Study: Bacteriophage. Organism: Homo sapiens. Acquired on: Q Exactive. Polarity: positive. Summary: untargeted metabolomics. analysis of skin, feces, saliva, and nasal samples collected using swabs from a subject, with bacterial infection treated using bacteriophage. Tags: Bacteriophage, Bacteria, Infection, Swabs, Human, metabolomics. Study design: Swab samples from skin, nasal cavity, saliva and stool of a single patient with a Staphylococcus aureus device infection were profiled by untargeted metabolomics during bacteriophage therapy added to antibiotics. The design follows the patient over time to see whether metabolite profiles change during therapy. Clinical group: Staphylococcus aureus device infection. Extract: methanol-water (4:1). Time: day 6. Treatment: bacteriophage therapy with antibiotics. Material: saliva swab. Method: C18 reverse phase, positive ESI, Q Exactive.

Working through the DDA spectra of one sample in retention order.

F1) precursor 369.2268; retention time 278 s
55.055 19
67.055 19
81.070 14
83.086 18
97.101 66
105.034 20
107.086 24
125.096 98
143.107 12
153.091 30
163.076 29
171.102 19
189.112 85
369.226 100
Composition C20H33O6+; not identified further.
Peak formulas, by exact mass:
- m/z 55.055 C4H7+
- m/z 67.055 C5H7+
- m/z 81.070 C6H9+
- m/z 83.086 C6H11+
- m/z 97.101 C7H13+
- m/z 105.034 C7H5O+
- m/z 107.086 C8H11+
- m/z 125.096 C8H13O+
- m/z 143.107 C8H15O2+
- m/z 153.091 C9H13O2+
- m/z 163.076 C10H11O2+
- m/z 171.102 C9H15O3+
- m/z 189.112 C9H17O4+
- m/z 369.226 precursor

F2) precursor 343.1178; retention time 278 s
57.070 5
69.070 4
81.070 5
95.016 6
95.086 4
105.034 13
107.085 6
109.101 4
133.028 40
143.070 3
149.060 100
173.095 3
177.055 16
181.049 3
Composition C19H19O6+; not identified further. Class: Benzene and substituted derivatives.
Peak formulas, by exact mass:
- m/z 57.070 C4H9+
- m/z 69.070 C5H9+
- m/z 81.070 C6H9+
- m/z 105.034 C7H5O+
- m/z 107.085 C8H11+
- m/z 109.101 C8H13+
- m/z 133.028 C8H5O2+
- m/z 149.060 C9H9O2+
- m/z 177.055 C10H9O3+

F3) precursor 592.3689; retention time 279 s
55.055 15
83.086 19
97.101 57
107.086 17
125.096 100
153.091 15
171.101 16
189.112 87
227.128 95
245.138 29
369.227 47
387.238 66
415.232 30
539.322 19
Likely formula C29H50O11 ([M+NH4]+, ion C29H54NO11+).
Peak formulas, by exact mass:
- m/z 55.055 C4H7+
- m/z 83.086 C6H11+
- m/z 97.101 C7H13+
- m/z 107.086 C8H11+
- m/z 125.096 C8H13O+
- m/z 153.091 C9H13O2+
- m/z 171.101 C9H15O3+
- m/z 189.112 C9H17O4+
- m/z 227.128 C12H19O4+
- m/z 245.138 C12H21O5+
- m/z 369.227 C20H33O6+
- m/z 387.238 C20H35O7+
- m/z 415.232 C21H35O8+
- m/z 539.322 C29H47O9+ (2 H2O + NH3 lost)

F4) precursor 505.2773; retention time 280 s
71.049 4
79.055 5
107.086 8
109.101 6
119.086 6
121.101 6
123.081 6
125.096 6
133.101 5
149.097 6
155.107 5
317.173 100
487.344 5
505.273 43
Likely formula C26H42O8 ([M+Na]+, ion C26H42NaO8+).
Peak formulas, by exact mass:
- m/z 71.049 C4H7O+
- m/z 79.055 C6H7+
- m/z 107.086 C8H11+
- m/z 109.101 C8H13+
- m/z 119.086 C9H11+
- m/z 121.101 C9H13+
- m/z 123.081 C8H11O+
- m/z 125.096 C8H13O+
- m/z 133.101 C10H13+
- m/z 149.097 C10H13O+
- m/z 155.107 C9H15O2+
- m/z 317.173 C17H26NaO4+
- m/z 505.273 precursor

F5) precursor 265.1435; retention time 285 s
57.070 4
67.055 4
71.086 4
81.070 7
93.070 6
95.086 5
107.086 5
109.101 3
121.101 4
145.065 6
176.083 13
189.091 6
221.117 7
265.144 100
Composition C15H21O4+; not identified further.
Peak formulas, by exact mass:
- m/z 57.070 C4H9+
- m/z 67.055 C5H7+
- m/z 71.086 C5H11+
- m/z 81.070 C6H9+
- m/z 93.070 C7H9+
- m/z 95.086 C7H11+
- m/z 107.086 C8H11+
- m/z 109.101 C8H13+
- m/z 121.101 C9H13+
- m/z 145.065 C10H9O+
- m/z 176.083 C11H12O2+•
- m/z 189.091 C12H13O2+ (C3H8O2 lost)
- m/z 221.117 C13H17O3+ (C2H4O lost)
- m/z 265.144 precursor

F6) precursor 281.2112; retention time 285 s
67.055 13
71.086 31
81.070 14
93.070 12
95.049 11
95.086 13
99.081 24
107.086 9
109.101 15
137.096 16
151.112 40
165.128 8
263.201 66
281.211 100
Level 3: related to FA 18:3;O, with -CH2 (-14.0157 Da). Likely C17H28O3, observed as [M+H]+. Reads as one CH2 fewer (demethylated form or lower homolog). The link is tentative.
Peak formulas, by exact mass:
- m/z 67.055 C5H7+
- m/z 71.086 C5H11+
- m/z 81.070 C6H9+
- m/z 93.070 C7H9+
- m/z 95.049 C6H7O+
- m/z 95.086 C7H11+
- m/z 99.081 C6H11O+
- m/z 107.086 C8H11+
- m/z 109.101 C8H13+
- m/z 137.096 C9H13O+
- m/z 151.112 C10H15O+
- m/z 165.128 C11H17O+
- m/z 263.201 C17H27O2+ (H2O lost)
- m/z 281.211 precursor

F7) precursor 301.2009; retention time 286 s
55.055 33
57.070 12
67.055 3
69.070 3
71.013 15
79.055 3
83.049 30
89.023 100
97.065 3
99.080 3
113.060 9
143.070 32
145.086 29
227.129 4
Composition C16H29O5+; not identified further. Class: Fatty Acyls.
Peak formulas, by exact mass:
- m/z 55.055 C4H7+
- m/z 57.070 C4H9+
- m/z 71.013 C3H3O2+
- m/z 83.049 C5H7O+
- m/z 89.023 C3H5O3+
- m/z 113.060 C6H9O2+
- m/z 143.070 C7H11O3+
- m/z 145.086 C7H13O3+
Candidates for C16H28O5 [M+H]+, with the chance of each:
- C=C(C)COC(CC(=O)OCCCC)C(=O)OCCCC (in silico): 7%
- C=CCCOC(CC(=O)OCCCC)C(=O)OCCCC (in silico): 3%
- other: 90%

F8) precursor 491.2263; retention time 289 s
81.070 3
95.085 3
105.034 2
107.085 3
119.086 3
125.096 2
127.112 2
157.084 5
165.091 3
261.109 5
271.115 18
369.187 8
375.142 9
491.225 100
Likely formula C24H36O9 ([M+Na]+, ion C24H36NaO9+). Class: Benzene and substituted derivatives.
Peak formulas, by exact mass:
- m/z 81.070 C6H9+
- m/z 95.085 C7H11+
- m/z 105.034 C7H5O+
- m/z 107.085 C8H11+
- m/z 119.086 C9H11+
- m/z 125.096 C8H13O+
- m/z 127.112 C8H15O+
- m/z 157.084 C6H14NaO3+
- m/z 165.091 C10H13O2+
- m/z 261.109 C13H18NaO4+
- m/z 271.115 C11H20NaO6+
- m/z 375.142 C18H24NaO7+
- m/z 491.225 precursor

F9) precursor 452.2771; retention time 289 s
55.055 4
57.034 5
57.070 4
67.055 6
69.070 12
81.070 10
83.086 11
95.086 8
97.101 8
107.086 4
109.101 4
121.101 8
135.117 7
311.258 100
lysophosphatidylethanolamine; LPE 16:1; C21H42NO7P; [M+H]+.
Peak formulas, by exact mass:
- m/z 55.055 C4H7+
- m/z 57.034 C3H5O+
- m/z 57.070 C4H9+
- m/z 67.055 C5H7+
- m/z 69.070 C5H9+
- m/z 81.070 C6H9+
- m/z 83.086 C6H11+
- m/z 95.086 C7H11+
- m/z 97.101 C7H13+
- m/z 107.086 C8H11+
- m/z 109.101 C8H13+
- m/z 121.101 C9H13+
- m/z 135.117 C10H15+
- m/z 311.258 C19H35O3+

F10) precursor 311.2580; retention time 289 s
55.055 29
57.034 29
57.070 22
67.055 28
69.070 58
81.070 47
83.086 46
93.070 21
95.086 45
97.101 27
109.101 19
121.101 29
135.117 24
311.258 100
Composition C19H35O3+; not identified further. May be an in-source fragment.
Peak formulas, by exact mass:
- m/z 55.055 C4H7+
- m/z 57.034 C3H5O+
- m/z 57.070 C4H9+
- m/z 67.055 C5H7+
- m/z 69.070 C5H9+
- m/z 81.070 C6H9+
- m/z 83.086 C6H11+
- m/z 93.070 C7H9+
- m/z 95.086 C7H11+
- m/z 97.101 C7H13+
- m/z 109.101 C8H13+
- m/z 121.101 C9H13+
- m/z 135.117 C10H15+
- m/z 311.258 precursor

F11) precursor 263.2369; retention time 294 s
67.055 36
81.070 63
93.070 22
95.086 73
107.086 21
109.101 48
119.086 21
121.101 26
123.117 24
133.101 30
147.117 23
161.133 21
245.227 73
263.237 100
Composition C18H31O+; not identified further.
Peak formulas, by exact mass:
- m/z 67.055 C5H7+
- m/z 81.070 C6H9+
- m/z 93.070 C7H9+
- m/z 95.086 C7H11+
- m/z 107.086 C8H11+
- m/z 109.101 C8H13+
- m/z 119.086 C9H11+
- m/z 121.101 C9H13+
- m/z 123.117 C9H15+
- m/z 133.101 C10H13+
- m/z 147.117 C11H15+
- m/z 161.133 C12H17+
- m/z 245.227 C18H29+ (H2O lost)
- m/z 263.237 precursor

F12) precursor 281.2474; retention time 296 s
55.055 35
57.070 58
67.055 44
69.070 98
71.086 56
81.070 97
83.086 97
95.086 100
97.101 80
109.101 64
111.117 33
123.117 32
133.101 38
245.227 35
Composition C18H33O2+; not identified further. Class: Fatty Acyls.
Peak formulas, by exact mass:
- m/z 55.055 C4H7+
- m/z 57.070 C4H9+
- m/z 67.055 C5H7+
- m/z 69.070 C5H9+
- m/z 71.086 C5H11+
- m/z 81.070 C6H9+
- m/z 83.086 C6H11+
- m/z 95.086 C7H11+
- m/z 97.101 C7H13+
- m/z 109.101 C8H13+
- m/z 111.117 C8H15+
- m/z 123.117 C9H15+
- m/z 133.101 C10H13+
- m/z 245.227 C18H29+ (2 H2O lost)

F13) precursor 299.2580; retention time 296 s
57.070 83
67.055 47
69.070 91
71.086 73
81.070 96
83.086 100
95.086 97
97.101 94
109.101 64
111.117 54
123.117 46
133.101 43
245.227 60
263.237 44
Composition C18H35O3+; not identified further. Class: Fatty Acyls.
Peak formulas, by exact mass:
- m/z 57.070 C4H9+
- m/z 67.055 C5H7+
- m/z 69.070 C5H9+
- m/z 71.086 C5H11+
- m/z 81.070 C6H9+
- m/z 83.086 C6H11+
- m/z 95.086 C7H11+
- m/z 97.101 C7H13+
- m/z 109.101 C8H13+
- m/z 111.117 C8H15+
- m/z 123.117 C9H15+
- m/z 133.101 C10H13+
- m/z 245.227 C18H29+ (3 H2O lost)
- m/z 263.237 C18H31O+ (2 H2O lost)

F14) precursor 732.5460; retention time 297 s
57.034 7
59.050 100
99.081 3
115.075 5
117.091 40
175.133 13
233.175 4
C36H74O13, seen as [M+NH4]+; assigned to PPG (12), CC(O)COC(C)COC(C)COC(C)COC(C)COC(C)COC(C)COC(C)COC(C)COC(C)COC(C)COC(C)CO. Class: Organooxygen compounds.
Peak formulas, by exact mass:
- m/z 57.034 C3H5O+
- m/z 59.050 C3H7O+
- m/z 115.075 C6H11O2+
- m/z 117.091 C6H13O2+
- m/z 175.133 C9H19O3+
Candidates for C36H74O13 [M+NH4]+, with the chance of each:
- PPG (12), CC(O)COC(C)COC(C)COC(C)COC(C)COC(C)COC(C)COC(C)COC(C)COC(C)COC(C)COC(C)CO: 95%
- other: 5%

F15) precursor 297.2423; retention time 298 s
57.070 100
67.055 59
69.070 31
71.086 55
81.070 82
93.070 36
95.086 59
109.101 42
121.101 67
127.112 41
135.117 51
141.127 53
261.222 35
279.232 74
Composition C18H33O3+; not identified further.
Peak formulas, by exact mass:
- m/z 57.070 C4H9+
- m/z 67.055 C5H7+
- m/z 69.070 C5H9+
- m/z 71.086 C5H11+
- m/z 81.070 C6H9+
- m/z 93.070 C7H9+
- m/z 95.086 C7H11+
- m/z 109.101 C8H13+
- m/z 121.101 C9H13+
- m/z 127.112 C8H15O+
- m/z 135.117 C10H15+
- m/z 141.127 C9H17O+
- m/z 261.222 C18H29O+ (2 H2O lost)
- m/z 279.232 C18H31O2+ (H2O lost)

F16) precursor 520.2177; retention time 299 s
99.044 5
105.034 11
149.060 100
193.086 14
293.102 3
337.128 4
Likely formula C26H30O10 ([M+NH4]+, ion C26H34NO10+). Class: Benzene and substituted derivatives.
Peak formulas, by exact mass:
- m/z 99.044 C5H7O2+
- m/z 105.034 C7H5O+
- m/z 149.060 C9H9O2+
- m/z 193.086 C11H13O3+
Candidates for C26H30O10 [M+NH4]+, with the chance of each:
- O=C(CCC(=O)OCCOCCOC(=O)c1ccccc1)OCCOCCOC(=O)c1ccccc1 (in silico): 23%
- other: 77%

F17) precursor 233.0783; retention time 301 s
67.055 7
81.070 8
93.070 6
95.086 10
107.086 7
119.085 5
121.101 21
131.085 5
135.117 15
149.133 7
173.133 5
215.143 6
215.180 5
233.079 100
Likely formula C11H14O4 ([M+Na]+, ion C11H14NaO4+).
Peak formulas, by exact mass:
- m/z 67.055 C5H7+
- m/z 81.070 C6H9+
- m/z 93.070 C7H9+
- m/z 95.086 C7H11+
- m/z 107.086 C8H11+
- m/z 119.085 C9H11+
- m/z 121.101 C9H13+
- m/z 131.085 C10H11+
- m/z 233.079 precursor

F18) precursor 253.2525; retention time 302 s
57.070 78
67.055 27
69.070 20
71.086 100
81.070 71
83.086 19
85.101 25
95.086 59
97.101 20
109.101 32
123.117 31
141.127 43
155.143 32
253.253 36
Composition C17H33O+; not identified further. Class: Fatty Acyls.
Peak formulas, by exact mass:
- m/z 57.070 C4H9+
- m/z 67.055 C5H7+
- m/z 69.070 C5H9+
- m/z 71.086 C5H11+
- m/z 81.070 C6H9+
- m/z 83.086 C6H11+
- m/z 85.101 C6H13+
- m/z 95.086 C7H11+
- m/z 97.101 C7H13+
- m/z 109.101 C8H13+
- m/z 123.117 C9H15+
- m/z 141.127 C9H17O+
- m/z 155.143 C10H19O+ (C7H14 lost)
- m/z 253.253 precursor

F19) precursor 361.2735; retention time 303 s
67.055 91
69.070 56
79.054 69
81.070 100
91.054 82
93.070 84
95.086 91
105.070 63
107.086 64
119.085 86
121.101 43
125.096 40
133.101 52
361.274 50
Composition C23H37O3+; not identified further.
Peak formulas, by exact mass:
- m/z 67.055 C5H7+
- m/z 69.070 C5H9+
- m/z 79.054 C6H7+
- m/z 81.070 C6H9+
- m/z 91.054 C7H7+
- m/z 93.070 C7H9+
- m/z 95.086 C7H11+
- m/z 105.070 C8H9+
- m/z 107.086 C8H11+
- m/z 119.085 C9H11+
- m/z 121.101 C9H13+
- m/z 125.096 C8H13O+
- m/z 133.101 C10H13+
- m/z 361.274 precursor

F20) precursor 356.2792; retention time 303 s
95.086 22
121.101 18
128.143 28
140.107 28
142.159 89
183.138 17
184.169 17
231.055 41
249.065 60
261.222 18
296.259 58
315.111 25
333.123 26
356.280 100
Composition C20H38NO4+; not identified further.
Peak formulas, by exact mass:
- m/z 95.086 C7H11+
- m/z 121.101 C9H13+
- m/z 128.143 C8H18N+
- m/z 140.107 C8H14NO+
- m/z 142.159 C9H20N+
- m/z 183.138 C11H19O2+
- m/z 184.169 C11H22NO+
- m/z 261.222 C18H29O+ (C2H9NO3 lost)
- m/z 296.259 C18H34NO2+ (C2H4O2 lost)
- m/z 356.280 precursor

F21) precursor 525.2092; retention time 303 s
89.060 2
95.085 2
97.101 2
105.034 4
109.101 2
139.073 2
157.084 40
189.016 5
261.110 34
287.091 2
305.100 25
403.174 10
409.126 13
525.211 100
Likely formula C27H34O9 ([M+Na]+, ion C27H34NaO9+). Class: Benzene and substituted derivatives.
Peak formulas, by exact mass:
- m/z 89.060 C4H9O2+
- m/z 95.085 C7H11+
- m/z 97.101 C7H13+
- m/z 105.034 C7H5O+
- m/z 109.101 C8H13+
- m/z 139.073 C6H12NaO2+
- m/z 157.084 C6H14NaO3+
- m/z 189.016 C8H6NaO4+
- m/z 261.110 C13H18NaO4+
- m/z 287.091 C16H15O5+
- m/z 305.100 C14H18NaO6+
- m/z 403.174 C20H28NaO7+
- m/z 409.126 C21H22NaO7+
- m/z 525.211 precursor

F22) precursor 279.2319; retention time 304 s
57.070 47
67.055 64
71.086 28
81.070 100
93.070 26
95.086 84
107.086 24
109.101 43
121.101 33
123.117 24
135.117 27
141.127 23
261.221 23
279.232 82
Composition C18H31O2+; not identified further. Class: Fatty Acyls.
Peak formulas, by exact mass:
- m/z 57.070 C4H9+
- m/z 67.055 C5H7+
- m/z 71.086 C5H11+
- m/z 81.070 C6H9+
- m/z 93.070 C7H9+
- m/z 95.086 C7H11+
- m/z 107.086 C8H11+
- m/z 109.101 C8H13+
- m/z 121.101 C9H13+
- m/z 123.117 C9H15+
- m/z 135.117 C10H15+
- m/z 141.127 C9H17O+
- m/z 261.221 C18H29O+ (H2O lost)
- m/z 279.232 precursor

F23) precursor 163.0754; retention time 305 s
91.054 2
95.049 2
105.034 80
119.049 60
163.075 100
Composition C10H11O2+; not identified further.
Peak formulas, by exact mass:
- m/z 105.034 C7H5O+ (C3H6O lost)
- m/z 119.049 C8H7O+ (C2H4O lost)
- m/z 163.075 precursor

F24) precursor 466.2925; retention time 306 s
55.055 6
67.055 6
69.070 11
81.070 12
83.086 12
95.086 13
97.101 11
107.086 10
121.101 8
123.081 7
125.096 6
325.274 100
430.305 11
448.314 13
[M+H]+ of LPE 17:1, C22H44NO7P (rule-based lipid annotation). The chain is known only by its carbons and double bonds.
Peak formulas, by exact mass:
- m/z 55.055 C4H7+
- m/z 67.055 C5H7+
- m/z 69.070 C5H9+
- m/z 81.070 C6H9+
- m/z 83.086 C6H11+
- m/z 95.086 C7H11+
- m/z 97.101 C7H13+
- m/z 107.086 C8H11+
- m/z 121.101 C9H13+
- m/z 123.081 C8H11O+
- m/z 125.096 C8H13O+
- m/z 325.274 C20H37O3+

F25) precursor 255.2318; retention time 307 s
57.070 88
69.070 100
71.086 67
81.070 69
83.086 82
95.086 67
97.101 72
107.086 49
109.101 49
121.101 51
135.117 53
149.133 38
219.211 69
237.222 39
Composition C16H31O2+; not identified further. Class: Fatty Acyls.
Peak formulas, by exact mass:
- m/z 57.070 C4H9+
- m/z 69.070 C5H9+
- m/z 71.086 C5H11+
- m/z 81.070 C6H9+
- m/z 83.086 C6H11+
- m/z 95.086 C7H11+
- m/z 97.101 C7H13+
- m/z 107.086 C8H11+
- m/z 109.101 C8H13+
- m/z 121.101 C9H13+
- m/z 135.117 C10H15+
- m/z 219.211 C16H27+ (2 H2O lost)
- m/z 237.222 C16H29O+ (H2O lost)

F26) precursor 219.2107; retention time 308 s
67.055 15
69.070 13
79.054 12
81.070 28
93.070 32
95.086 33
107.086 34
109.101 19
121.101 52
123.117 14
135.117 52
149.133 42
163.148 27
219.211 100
Composition C16H27+; not identified further.
Peak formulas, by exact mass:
- m/z 67.055 C5H7+
- m/z 69.070 C5H9+
- m/z 79.054 C6H7+
- m/z 81.070 C6H9+
- m/z 93.070 C7H9+
- m/z 95.086 C7H11+
- m/z 107.086 C8H11+
- m/z 109.101 C8H13+
- m/z 121.101 C9H13+ (C7H14 lost)
- m/z 123.117 C9H15+ (C7H12 lost)
- m/z 135.117 C10H15+ (C6H12 lost)
- m/z 149.133 C11H17+ (C5H10 lost)
- m/z 163.148 C12H19+ (C4H8 lost)
- m/z 219.211 precursor

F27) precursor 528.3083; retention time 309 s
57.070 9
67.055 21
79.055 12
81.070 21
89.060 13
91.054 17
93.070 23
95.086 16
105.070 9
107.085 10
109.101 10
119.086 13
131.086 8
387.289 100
lysophosphatidylethanolamine; LPE 22:5; C27H46NO7P; [M+H]+.
Peak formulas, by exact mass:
- m/z 57.070 C4H9+
- m/z 67.055 C5H7+
- m/z 79.055 C6H7+
- m/z 81.070 C6H9+
- m/z 91.054 C7H7+
- m/z 93.070 C7H9+
- m/z 95.086 C7H11+
- m/z 105.070 C8H9+
- m/z 107.085 C8H11+
- m/z 109.101 C8H13+
- m/z 119.086 C9H11+
- m/z 131.086 C10H11+
- m/z 387.289 C25H39O3+

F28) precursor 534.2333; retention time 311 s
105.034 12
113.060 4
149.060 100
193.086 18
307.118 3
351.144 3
Likely formula C27H32O10 ([M+NH4]+, ion C27H36NO10+). Class: Benzene and substituted derivatives.
Peak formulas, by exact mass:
- m/z 105.034 C7H5O+
- m/z 113.060 C6H9O2+
- m/z 149.060 C9H9O2+
- m/z 193.086 C11H13O3+
Candidates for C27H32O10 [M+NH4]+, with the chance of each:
- O=C(CCCC(=O)OCCOCCOC(=O)c1ccccc1)OCCOCCOC(=O)c1ccccc1 (in silico): 20%
- other: 80%

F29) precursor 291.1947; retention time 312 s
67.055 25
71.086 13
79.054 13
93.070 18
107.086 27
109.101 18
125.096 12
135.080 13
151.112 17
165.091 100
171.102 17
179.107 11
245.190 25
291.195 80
Composition C18H27O3+; not identified further.
Peak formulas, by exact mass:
- m/z 67.055 C5H7+
- m/z 71.086 C5H11+
- m/z 79.054 C6H7+
- m/z 93.070 C7H9+
- m/z 107.086 C8H11+
- m/z 109.101 C8H13+
- m/z 125.096 C8H13O+
- m/z 135.080 C9H11O+
- m/z 151.112 C10H15O+
- m/z 165.091 C10H13O2+
- m/z 171.102 C9H15O3+
- m/z 179.107 C11H15O2+
- m/z 245.190 C17H25O+ (CH2O2 lost)
- m/z 291.195 precursor

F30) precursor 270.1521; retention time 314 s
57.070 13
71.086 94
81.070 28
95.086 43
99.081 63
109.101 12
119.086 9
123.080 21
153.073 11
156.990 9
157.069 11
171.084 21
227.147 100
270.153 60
Composition C14H24NO2S+; not identified further.
Peak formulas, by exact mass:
- m/z 57.070 C4H9+
- m/z 71.086 C5H11+
- m/z 81.070 C6H9+
- m/z 95.086 C7H11+
- m/z 99.081 C6H11O+
- m/z 109.101 C8H13+
- m/z 119.086 C9H11+
- m/z 123.080 C8H11O+
- m/z 153.073 C9H13S+
- m/z 157.069 C8H13OS+
- m/z 171.084 C9H15OS+ (C5H9NO lost)
- m/z 227.147 C13H23OS+ (HNCO lost)
- m/z 270.153 precursor

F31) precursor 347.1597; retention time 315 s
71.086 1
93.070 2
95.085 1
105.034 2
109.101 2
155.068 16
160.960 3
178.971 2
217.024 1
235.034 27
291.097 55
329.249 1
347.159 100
Likely formula C14H29O6P ([M+Na]+, ion C14H29NaO6P+).
Peak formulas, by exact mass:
- m/z 105.034 C7H5O+
- m/z 155.068 C6H12NaO3+
- m/z 160.960 C2H3NaO5P+
- m/z 235.034 C6H13NaO6P+
- m/z 291.097 C10H21NaO6P+ (C4H8 lost)
- m/z 347.159 precursor
Candidates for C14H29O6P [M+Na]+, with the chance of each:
- CCCCOC(=O)COP(=O)(OCCCC)OCCCC (in silico): 17%
- other: 83%

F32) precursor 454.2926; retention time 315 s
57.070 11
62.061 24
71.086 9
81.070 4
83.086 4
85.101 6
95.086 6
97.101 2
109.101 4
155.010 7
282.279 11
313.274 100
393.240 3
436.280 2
Fragments are those of a lysophosphatidylethanolamine. Mass fits LPE 16:0, C21H44NO7P, as [M+H]+. The spectrum gives chain length, not branching or attachment site.
Peak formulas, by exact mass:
- m/z 57.070 C4H9+
- m/z 62.061 C2H8NO+
- m/z 71.086 C5H11+
- m/z 83.086 C6H11+
- m/z 85.101 C6H13+
- m/z 95.086 C7H11+
- m/z 109.101 C8H13+
- m/z 155.010 C3H8O5P+
- m/z 282.279 C18H36NO+
- m/z 313.274 C19H37O3+

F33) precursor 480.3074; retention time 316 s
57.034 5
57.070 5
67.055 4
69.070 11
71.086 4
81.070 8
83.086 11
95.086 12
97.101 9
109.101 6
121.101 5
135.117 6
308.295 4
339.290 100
lysophosphatidylethanolamine; LPE 18:1; C23H46NO7P; [M+H]+. Double-bond position and branching are not determined.
Peak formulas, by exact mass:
- m/z 57.034 C3H5O+
- m/z 57.070 C4H9+
- m/z 67.055 C5H7+
- m/z 69.070 C5H9+
- m/z 71.086 C5H11+
- m/z 81.070 C6H9+
- m/z 83.086 C6H11+
- m/z 95.086 C7H11+
- m/z 97.101 C7H13+
- m/z 109.101 C8H13+
- m/z 121.101 C9H13+
- m/z 135.117 C10H15+
- m/z 339.290 C21H39O3+
